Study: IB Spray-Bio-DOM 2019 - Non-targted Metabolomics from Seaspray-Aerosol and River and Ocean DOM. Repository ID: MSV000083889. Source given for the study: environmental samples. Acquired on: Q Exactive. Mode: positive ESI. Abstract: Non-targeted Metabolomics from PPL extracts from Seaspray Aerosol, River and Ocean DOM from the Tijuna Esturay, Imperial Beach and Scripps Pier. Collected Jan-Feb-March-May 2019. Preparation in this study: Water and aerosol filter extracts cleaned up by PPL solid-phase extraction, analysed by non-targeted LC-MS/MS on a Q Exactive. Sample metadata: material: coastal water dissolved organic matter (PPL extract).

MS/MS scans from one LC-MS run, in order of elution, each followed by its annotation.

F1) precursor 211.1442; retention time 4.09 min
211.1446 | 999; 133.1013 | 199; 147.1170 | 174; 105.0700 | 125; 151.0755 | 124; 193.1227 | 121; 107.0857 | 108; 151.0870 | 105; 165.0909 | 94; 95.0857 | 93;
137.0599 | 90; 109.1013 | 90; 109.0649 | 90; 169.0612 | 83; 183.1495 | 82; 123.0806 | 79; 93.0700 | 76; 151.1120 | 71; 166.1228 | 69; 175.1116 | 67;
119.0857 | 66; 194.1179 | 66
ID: Ion formula probably C11H19N2O2+.
Peaks: 211.1446 precursor; 194.1179 C11H16NO2+ (NH3 lost); 183.1495 C10H19N2O+ (CO lost); 166.1228 C10H16NO+ (CH3NO lost); 165.0909 C10H13O2+ (CH6N2 lost); 151.1120 C10H15O+ (CH4N2O lost); 151.0870 C8H11N2O+ (C3H8O lost); 151.0755 C9H11O2+ (C2H8N2 lost); 137.0599 C8H9O2+ (C3H10N2 lost); 123.0806 C8H11O+ (C3H8N2O lost); 119.0857 C9H11+ (C2H8N2O2 lost); 109.1013 C8H13+ (C3H6N2O2 lost); 109.0649 C7H9O+ (C4H10N2O lost); 107.0857 C8H11+ (C3H8N2O2 lost); 105.0700 C8H9+ (C3H10N2O2 lost); 95.0857 C7H11+ (C4H8N2O2 lost); 93.0700 C7H9+ (C4H10N2O2 lost)

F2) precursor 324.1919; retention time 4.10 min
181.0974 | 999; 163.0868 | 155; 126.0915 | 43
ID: Formula C16H25N3O4 ([M+H]+), rings plus double bonds: 6. No structure assigned.
Peaks: 181.0974 C9H13N2O2+ (C7H13NO2 lost); 163.0868 C9H11N2O+ (C7H15NO3 lost); 126.0915 C7H12NO+ (C9H14N2O3 lost)

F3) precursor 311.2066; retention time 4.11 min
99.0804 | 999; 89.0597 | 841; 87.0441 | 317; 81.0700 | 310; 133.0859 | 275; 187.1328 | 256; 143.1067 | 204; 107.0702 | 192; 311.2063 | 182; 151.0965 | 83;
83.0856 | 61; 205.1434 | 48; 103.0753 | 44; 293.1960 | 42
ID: C14H31O7+; most likely C14H30O7 as [M+H]+. No structure assigned.
Peaks: 311.2063 precursor; 293.1960 C14H29O6+ (H2O lost); 205.1434 C10H21O4+ (C4H10O3 lost); 151.0965 C6H15O4+ (C8H16O3 lost); 143.1067 C8H15O2+ (C6H16O5 lost); 107.0702 C4H11O3+; 103.0753 C5H11O2+; 99.0804 C6H11O+; 89.0597 C4H9O2+; 87.0441 C4H7O2+; 83.0856 C6H11+; 81.0700 C6H9+

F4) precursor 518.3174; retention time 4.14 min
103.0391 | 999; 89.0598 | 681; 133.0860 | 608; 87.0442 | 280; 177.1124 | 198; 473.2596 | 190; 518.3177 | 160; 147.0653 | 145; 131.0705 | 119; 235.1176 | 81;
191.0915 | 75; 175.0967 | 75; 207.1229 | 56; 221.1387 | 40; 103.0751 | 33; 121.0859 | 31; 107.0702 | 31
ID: C22H48NO12+; most likely C22H44O12 as [M+NH4]+. No structure assigned.
Peaks: 518.3177 precursor; 473.2596 C20H41O12+ (C2H7N lost); 235.1176 C10H19O6+; 221.1387 C10H21O5+; 207.1229 C9H19O5+; 191.0915 C8H15O5+; 177.1124 C8H17O4+; 175.0967 C8H15O4+; 147.0653 C6H11O4+; 131.0705 C6H11O3+; 103.0391 C4H7O3+; 89.0598 C4H9O2+; 87.0442 C4H7O2+
Candidates for C22H44O12 [M+NH4]+, with the chance of each: CCOC(=O)COCCOCCOCCOCCOCCOCCOCCOCCOCCO (in silico) 0.20; COC(=O)CCOCCOCCOCCOCCOCCOCCOCCOCCOCCO 0.03; other 0.77

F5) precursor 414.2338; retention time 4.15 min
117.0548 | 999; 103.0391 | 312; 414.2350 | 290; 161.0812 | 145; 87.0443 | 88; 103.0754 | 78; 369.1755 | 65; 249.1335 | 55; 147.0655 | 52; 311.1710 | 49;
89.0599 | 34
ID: C17H36NO10+; most likely C17H32O10 as [M+NH4]+. No structure assigned.
Peaks: 414.2350 precursor; 369.1755 C15H29O10+ (C2H7N lost); 311.1710 C13H27O8+ (C4H9NO2 lost); 249.1335 C11H21O6+ (C6H15NO4 lost); 161.0812 C7H13O4+; 147.0655 C6H11O4+; 117.0548 C5H9O3+; 103.0754 C5H11O2+; 103.0391 C4H7O3+; 87.0443 C4H7O2+
Candidates for C17H32O10 [M+NH4]+, with the chance of each: COC(=O)CCOCCOCCOCCOCCOCCOCC(=O)OC 0.19; COC(=O)CCOCCOCCOCCOCCOCCOCCC(=O)O 0.09; CCOC(=O)COCCOCCOCCOCCOCCOCC(=O)OC (in silico) 0.08; other 0.64

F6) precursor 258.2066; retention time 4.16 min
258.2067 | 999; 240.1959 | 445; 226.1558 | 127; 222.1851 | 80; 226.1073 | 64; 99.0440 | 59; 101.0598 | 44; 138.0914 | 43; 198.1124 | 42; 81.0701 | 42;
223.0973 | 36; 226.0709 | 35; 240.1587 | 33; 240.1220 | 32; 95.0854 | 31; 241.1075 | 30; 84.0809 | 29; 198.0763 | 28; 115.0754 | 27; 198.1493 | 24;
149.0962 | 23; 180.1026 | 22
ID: C14H28NO3+; most likely C14H27NO3 as [M+H]+. No structure assigned.
Peaks: 258.2067 precursor; 240.1959 C14H26NO2+ (H2O lost); 222.1851 C14H24NO+ (2 H2O lost); 198.1493 C11H20NO2+ (C3H8O lost); 138.0914 C8H12NO+ (C6H16O2 lost); 115.0754 C6H11O2+ (C8H17NO lost); 101.0598 C5H9O2+ (C9H19NO lost); 99.0440 C5H7O2+ (C9H21NO lost); 95.0854 C7H11+ (C7H17NO3 lost); 84.0809 C5H10N+ (C9H18O3 lost); 81.0701 C6H9+ (C8H19NO3 lost)

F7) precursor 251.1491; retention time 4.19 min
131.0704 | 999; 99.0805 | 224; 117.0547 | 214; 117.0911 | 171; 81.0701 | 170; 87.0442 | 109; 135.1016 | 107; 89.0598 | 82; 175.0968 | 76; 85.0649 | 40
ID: C11H23O6+; most likely C11H22O6 as [M+H]+. No structure assigned.
Peaks: 175.0968 C8H15O4+ (C3H8O2 lost); 135.1016 C6H15O3+ (C5H8O3 lost); 131.0704 C6H11O3+ (C5H12O3 lost); 117.0911 C6H13O2+ (C5H10O4 lost); 117.0547 C5H9O3+ (C6H14O3 lost); 99.0805 C6H11O+ (C5H12O5 lost); 89.0598 C4H9O2+ (C7H14O4 lost); 87.0442 C4H7O2+ (C7H16O4 lost); 85.0649 C5H9O+ (C6H14O5 lost); 81.0701 C6H9+ (C5H14O6 lost)

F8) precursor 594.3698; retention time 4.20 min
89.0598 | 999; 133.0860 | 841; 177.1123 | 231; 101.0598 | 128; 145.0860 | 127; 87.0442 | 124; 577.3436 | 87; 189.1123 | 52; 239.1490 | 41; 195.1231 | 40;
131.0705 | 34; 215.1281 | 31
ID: Level 3: related to the [M+NH4]+ ion of dodecaethylene glycol, OCCOCCOCCOCCOCCOCCOCCOCCOCCOCCOCCOCCO, with +CH2O (+30.0106 Da). That gives C25H52O14 ([M+NH4]+). The link is tentative.
Peaks: 577.3436 C25H53O14+ (NH3 lost); 177.1123 C8H17O4+; 131.0705 C6H11O3+; 89.0598 C4H9O2+; 87.0442 C4H7O2+

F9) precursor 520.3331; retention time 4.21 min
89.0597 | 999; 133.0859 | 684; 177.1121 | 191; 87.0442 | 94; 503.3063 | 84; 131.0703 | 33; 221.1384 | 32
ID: undecaethylene glycol, C22H46O12, [M+NH4]+, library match (level 2). SMILES OCCOCCOCCOCCOCCOCCOCCOCCOCCOCCOCCO.
Peaks: 503.3063 C22H47O12+ (NH3 lost); 221.1384 C10H21O5+; 177.1121 C8H17O4+; 131.0703 C6H11O3+; 89.0597 C4H9O2+; 87.0442 C4H7O2+

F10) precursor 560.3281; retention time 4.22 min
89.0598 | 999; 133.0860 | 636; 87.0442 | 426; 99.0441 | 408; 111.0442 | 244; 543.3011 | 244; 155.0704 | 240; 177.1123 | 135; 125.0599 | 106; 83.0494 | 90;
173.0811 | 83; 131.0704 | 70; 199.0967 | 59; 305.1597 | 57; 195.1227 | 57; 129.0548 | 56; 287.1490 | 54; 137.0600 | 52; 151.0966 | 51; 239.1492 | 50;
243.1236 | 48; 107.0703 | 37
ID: C24H50NO13+; most likely C24H46O13 as [M+NH4]+. No structure assigned.
Peaks: 543.3011 C24H47O13+ (NH3 lost); 305.1597 C14H25O7+; 287.1490 C14H23O6+; 243.1236 C12H19O5+; 239.1492 C10H23O6+; 199.0967 C10H15O4+; 195.1227 C8H19O5+; 177.1123 C8H17O4+; 173.0811 C8H13O4+; 155.0704 C8H11O3+; 151.0966 C6H15O4+; 137.0600 C8H9O2+; 131.0704 C6H11O3+; 129.0548 C6H9O3+; 125.0599 C7H9O2+; 111.0442 C6H7O2+; 99.0441 C5H7O2+; 89.0598 C4H9O2+; 87.0442 C4H7O2+; 83.0494 C5H7O+

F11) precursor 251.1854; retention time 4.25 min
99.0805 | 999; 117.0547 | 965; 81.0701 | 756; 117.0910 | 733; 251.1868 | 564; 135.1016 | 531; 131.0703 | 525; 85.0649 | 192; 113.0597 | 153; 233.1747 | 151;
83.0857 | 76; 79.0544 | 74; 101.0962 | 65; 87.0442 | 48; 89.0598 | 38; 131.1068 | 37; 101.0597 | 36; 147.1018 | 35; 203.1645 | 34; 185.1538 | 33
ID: C12H27O5+; most likely C12H26O5 as [M+H]+. No structure assigned.
Peaks: 251.1868 precursor; 233.1747 C12H25O4+ (H2O lost); 135.1016 C6H15O3+ (C6H12O2 lost); 131.0703 C6H11O3+ (C6H16O2 lost); 117.0910 C6H13O2+ (C6H14O3 lost); 117.0547 C5H9O3+ (C7H18O2 lost); 113.0597 C6H9O2+ (C6H18O3 lost); 101.0962 C6H13O+ (C6H14O4 lost); 99.0805 C6H11O+ (C6H16O4 lost); 87.0442 C4H7O2+ (C8H20O3 lost); 85.0649 C5H9O+ (C7H18O4 lost); 83.0857 C6H11+ (C6H16O5 lost); 81.0701 C6H9+ (C6H18O5 lost); 79.0544 C6H7+ (C6H20O5 lost)
Candidates for C12H26O5 [M+H]+, with the chance of each: 2,2'-(Oxydimethanediyl)bis(2-ethylpropane-1,3-diol), CCC(CO)(CO)COCC(CC)(CO)CO 0.10; other 0.90

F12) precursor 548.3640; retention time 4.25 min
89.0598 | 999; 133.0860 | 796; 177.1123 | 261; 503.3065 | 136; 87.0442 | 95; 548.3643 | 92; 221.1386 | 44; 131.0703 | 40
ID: C24H54NO12+; most likely C24H50O12 as [M+NH4]+. No structure assigned.
Peaks: 548.3643 precursor; 503.3065 C22H47O12+ (C2H7N lost); 221.1386 C10H21O5+; 177.1123 C8H17O4+; 131.0703 C6H11O3+; 89.0598 C4H9O2+; 87.0442 C4H7O2+
Candidates for C24H50O12 [M+NH4]+, with the chance of each: CCOCCOCCOCCOCCOCCOCCOCCOCCOCCOCCOCCO (in silico) 0.13; other 0.87

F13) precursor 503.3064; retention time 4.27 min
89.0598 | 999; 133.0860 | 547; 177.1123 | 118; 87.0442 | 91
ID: C22H46O12, seen as [M+H]+. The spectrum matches undecaethylene glycol, OCCOCCOCCOCCOCCOCCOCCOCCOCCOCCOCCO (MSI level 2).
Peaks: 177.1123 C8H17O4+; 89.0598 C4H9O2+; 87.0442 C4H7O2+

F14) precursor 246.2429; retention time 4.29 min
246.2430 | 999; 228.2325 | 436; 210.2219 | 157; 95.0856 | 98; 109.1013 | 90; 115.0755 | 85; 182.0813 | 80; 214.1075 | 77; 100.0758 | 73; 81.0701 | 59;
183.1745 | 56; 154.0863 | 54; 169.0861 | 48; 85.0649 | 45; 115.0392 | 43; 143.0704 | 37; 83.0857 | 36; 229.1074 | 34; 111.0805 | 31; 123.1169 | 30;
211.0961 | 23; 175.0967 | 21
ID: Composition C14H32NO2+; not identified further.
Peaks: 246.2430 precursor; 228.2325 C14H30NO+ (H2O lost); 210.2219 C14H28N+ (2 H2O lost); 183.1745 C12H23O+ (C2H9NO lost); 123.1169 C9H15+ (C5H17NO2 lost); 115.0755 C6H11O2+ (C8H21N lost); 111.0805 C7H11O+ (C7H21NO lost); 109.1013 C8H13+ (C6H19NO2 lost); 100.0758 C5H10NO+ (C9H22O lost); 95.0856 C7H11+ (C7H21NO2 lost); 85.0649 C5H9O+ (C9H23NO lost); 83.0857 C6H11+ (C8H21NO2 lost); 81.0701 C6H9+ (C8H23NO2 lost)

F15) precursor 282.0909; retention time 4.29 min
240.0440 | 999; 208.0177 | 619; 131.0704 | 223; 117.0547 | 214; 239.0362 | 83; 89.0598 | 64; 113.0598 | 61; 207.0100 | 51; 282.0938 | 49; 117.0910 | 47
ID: [M+H]+ of C12H15N3O3S. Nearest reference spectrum Albendazole oxide, CCC[S+]([O-])c1ccc2[nH]c(NC(=O)OC)nc2c1; the fit is partial, so an isomer is as likely.
Peaks: 282.0938 precursor; 240.0440 C9H10N3O3S+ (C3H6 lost); 208.0177 C8H6N3O2S+ (C4H10O lost)

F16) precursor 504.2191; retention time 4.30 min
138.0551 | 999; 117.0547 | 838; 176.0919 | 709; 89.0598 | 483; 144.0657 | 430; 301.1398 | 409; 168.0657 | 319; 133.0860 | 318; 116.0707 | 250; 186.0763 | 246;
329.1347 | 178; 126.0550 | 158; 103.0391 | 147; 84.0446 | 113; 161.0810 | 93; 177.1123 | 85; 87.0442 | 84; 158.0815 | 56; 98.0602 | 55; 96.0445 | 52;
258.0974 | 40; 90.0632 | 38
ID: Composition C21H34N3O11+; not identified further.
Peaks: 329.1347 C14H21N2O7+ (C7H13NO4 lost); 301.1398 C13H21N2O6+; 258.0974 C11H16NO6+; 186.0763 C8H12NO4+; 177.1123 C8H17O4+; 176.0919 C7H14NO4+; 168.0657 C8H10NO3+; 161.0810 C7H13O4+; 158.0815 C7H12NO3+; 144.0657 C6H10NO3+; 138.0551 C7H8NO2+; 126.0550 C6H8NO2+; 117.0547 C5H9O3+; 116.0707 C5H10NO2+; 103.0391 C4H7O3+; 98.0602 C5H8NO+; 96.0445 C5H6NO+; 89.0598 C4H9O2+; 87.0442 C4H7O2+; 84.0446 C4H6NO+

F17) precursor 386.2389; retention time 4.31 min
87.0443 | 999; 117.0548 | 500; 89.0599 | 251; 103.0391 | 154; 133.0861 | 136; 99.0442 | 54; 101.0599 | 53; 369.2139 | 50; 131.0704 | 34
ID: C16H36NO9+; most likely C16H32O9 as [M+NH4]+. No structure assigned.
Peaks: 117.0548 C5H9O3+; 103.0391 C4H7O3+; 101.0599 C5H9O2+; 99.0442 C5H7O2+; 89.0599 C4H9O2+; 87.0443 C4H7O2+
Candidates for C16H32O9 [M+NH4]+, with the chance of each: COC(=O)CCOCCOCCOCCOCCOCCOCCO 0.18; COCCOCCOCCOCCOCCOCCOCC(=O)OC 0.04; COCCOCCOCCOCCOCCOCCOCCC(=O)O 0.03; other 0.75

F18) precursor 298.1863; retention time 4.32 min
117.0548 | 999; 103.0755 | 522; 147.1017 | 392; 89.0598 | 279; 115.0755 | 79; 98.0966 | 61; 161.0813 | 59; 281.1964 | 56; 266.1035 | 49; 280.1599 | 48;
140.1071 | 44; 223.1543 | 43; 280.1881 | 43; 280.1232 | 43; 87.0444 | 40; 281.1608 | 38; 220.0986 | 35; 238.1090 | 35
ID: C12H28NO7+; most likely C12H24O7 as [M+NH4]+. No structure assigned.
Peaks: 223.1543 C10H23O5+ (C2H5NO2 lost); 161.0813 C7H13O4+ (C5H15NO3 lost); 147.1017 C7H15O3+ (C5H13NO4 lost); 117.0548 C5H9O3+ (C7H19NO4 lost); 115.0755 C6H11O2+ (C6H17NO5 lost); 103.0755 C5H11O2+ (C7H17NO5 lost); 89.0598 C4H9O2+; 87.0444 C4H7O2+

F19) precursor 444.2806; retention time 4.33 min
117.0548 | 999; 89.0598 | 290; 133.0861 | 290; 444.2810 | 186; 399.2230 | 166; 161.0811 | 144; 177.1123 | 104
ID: Composition C19H42NO10+; not identified further.
Peaks: 444.2810 precursor; 399.2230 C17H35O10+ (C2H7N lost); 177.1123 C8H17O4+; 161.0811 C7H13O4+; 117.0548 C5H9O3+; 89.0598 C4H9O2+

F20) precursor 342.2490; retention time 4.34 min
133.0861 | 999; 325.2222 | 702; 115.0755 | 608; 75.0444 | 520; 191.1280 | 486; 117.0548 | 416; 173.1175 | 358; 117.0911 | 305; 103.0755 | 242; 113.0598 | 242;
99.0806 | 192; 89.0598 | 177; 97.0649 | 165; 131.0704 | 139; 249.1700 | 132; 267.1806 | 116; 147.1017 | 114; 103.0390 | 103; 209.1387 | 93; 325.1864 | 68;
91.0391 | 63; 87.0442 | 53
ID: C15H36NO7+; most likely C15H32O7 as [M+NH4]+. No structure assigned.
Peaks: 325.2222 C15H33O7+ (NH3 lost); 267.1806 C12H27O6+ (C3H9NO lost); 249.1700 C12H25O5+ (C3H11NO2 lost); 209.1387 C9H21O5+ (C6H15NO2 lost); 173.1175 C9H17O3+ (C6H19NO4 lost); 147.1017 C7H15O3+ (C8H21NO4 lost); 131.0704 C6H11O3+; 117.0911 C6H13O2+; 117.0548 C5H9O3+; 115.0755 C6H11O2+; 113.0598 C6H9O2+; 103.0755 C5H11O2+; 103.0390 C4H7O3+; 99.0806 C6H11O+; 97.0649 C6H9O+; 91.0391 C3H7O3+; 89.0598 C4H9O2+; 87.0442 C4H7O2+; 75.0444 C3H7O2+
Candidates for C15H32O7 [M+NH4]+, with the chance of each: CC(O)COCC(COCC(C)OCC(C)O)OCC(C)O 0.12; other 0.88

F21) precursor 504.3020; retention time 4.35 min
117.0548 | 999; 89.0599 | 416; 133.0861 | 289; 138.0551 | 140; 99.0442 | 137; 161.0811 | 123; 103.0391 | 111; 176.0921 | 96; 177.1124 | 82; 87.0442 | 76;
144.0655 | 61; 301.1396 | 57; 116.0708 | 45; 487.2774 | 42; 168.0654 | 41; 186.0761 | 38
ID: C21H46NO12+; most likely C21H42O12 as [M+NH4]+. No structure assigned.
Peaks: 177.1124 C8H17O4+; 176.0921 C7H14NO4+; 168.0654 C8H10NO3+; 161.0811 C7H13O4+; 117.0548 C5H9O3+; 103.0391 C4H7O3+; 99.0442 C5H7O2+; 89.0599 C4H9O2+; 87.0442 C4H7O2+
Candidates for C21H42O12 [M+NH4]+, with the chance of each: COC(=O)COCCOCCOCCOCCOCCOCCOCCOCCOCCO 0.44; other 0.56

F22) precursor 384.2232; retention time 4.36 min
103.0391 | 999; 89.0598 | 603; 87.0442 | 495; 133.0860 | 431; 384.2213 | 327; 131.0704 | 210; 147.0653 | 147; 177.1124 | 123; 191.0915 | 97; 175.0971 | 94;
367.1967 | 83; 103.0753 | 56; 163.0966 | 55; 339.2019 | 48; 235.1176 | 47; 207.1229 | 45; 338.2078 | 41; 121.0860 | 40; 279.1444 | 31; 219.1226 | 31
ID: C16H34NO9+; most likely C16H30O9 as [M+NH4]+. No structure assigned.
Peaks: 384.2213 precursor; 367.1967 C16H31O9+ (NH3 lost); 339.2019 C15H31O8+ (CH3NO lost); 235.1176 C10H19O6+ (C6H15NO3 lost); 207.1229 C9H19O5+ (C7H15NO4 lost); 191.0915 C8H15O5+ (C8H19NO4 lost); 177.1124 C8H17O4+; 175.0971 C8H15O4+; 163.0966 C7H15O4+; 147.0653 C6H11O4+; 131.0704 C6H11O3+; 103.0753 C5H11O2+; 103.0391 C4H7O3+; 89.0598 C4H9O2+; 87.0442 C4H7O2+
Candidates for C16H30O9 [M+NH4]+, with the chance of each: O=C1COCCOCCOCCOCCOCCOCCOCCO1 (in silico) 0.19; other 0.81

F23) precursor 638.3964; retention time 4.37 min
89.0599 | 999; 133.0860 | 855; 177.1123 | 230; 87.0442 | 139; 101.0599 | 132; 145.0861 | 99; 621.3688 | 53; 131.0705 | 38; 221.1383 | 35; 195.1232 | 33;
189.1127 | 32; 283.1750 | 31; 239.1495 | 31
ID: C27H60NO15+; most likely C27H56O15 as [M+NH4]+. No structure assigned.
Peaks: 621.3688 C27H57O15+ (NH3 lost); 177.1123 C8H17O4+; 145.0861 C7H13O3+; 101.0599 C5H9O2+; 89.0599 C4H9O2+; 87.0442 C4H7O2+
Candidates for C27H56O15 [M+NH4]+, with the chance of each: OCCOCCOCCOCCOCCOCCOCCOCCOCCOCCOCCOCOCCOCCO 0.11; OCCOCCOCCOCCOCCOCCOCC(O)COCCOCCOCCOCCOCCOCCO (in silico) 0.10; other 0.79

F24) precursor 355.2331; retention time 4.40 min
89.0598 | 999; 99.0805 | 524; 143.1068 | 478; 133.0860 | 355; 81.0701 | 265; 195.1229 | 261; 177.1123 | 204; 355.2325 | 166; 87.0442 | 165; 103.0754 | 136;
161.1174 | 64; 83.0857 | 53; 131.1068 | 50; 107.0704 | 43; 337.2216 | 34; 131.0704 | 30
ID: C16H35O8+; most likely C16H34O8 as [M+H]+. No structure assigned.
Peaks: 355.2325 precursor; 195.1229 C8H19O5+ (C8H16O3 lost); 177.1123 C8H17O4+ (C8H18O4 lost); 161.1174 C8H17O3+ (C8H18O5 lost); 143.1068 C8H15O2+; 131.1068 C7H15O2+; 107.0704 C4H11O3+; 103.0754 C5H11O2+; 99.0805 C6H11O+; 89.0598 C4H9O2+; 87.0442 C4H7O2+; 83.0857 C6H11+; 81.0701 C6H9+
Candidates for C16H34O8 [M+H]+, with the chance of each: CCC(CO)(COCCOCCO)COCCOCCOCCO (in silico) 0.15; other 0.85

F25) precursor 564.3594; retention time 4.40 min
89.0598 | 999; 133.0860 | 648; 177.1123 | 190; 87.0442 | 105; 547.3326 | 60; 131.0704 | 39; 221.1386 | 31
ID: Level 2: dodecaethylene glycol | C24H50O13 | [M+NH4]+ | C(CO)OCCOCCOCCOCCOCCOCCOCCOCCOCCOCCOCCO No standard was run, so an isomer is possible.
Peaks: 547.3326 C24H51O13+ (NH3 lost); 221.1386 C10H21O5+; 177.1123 C8H17O4+; 131.0704 C6H11O3+; 89.0598 C4H9O2+; 87.0442 C4H7O2+
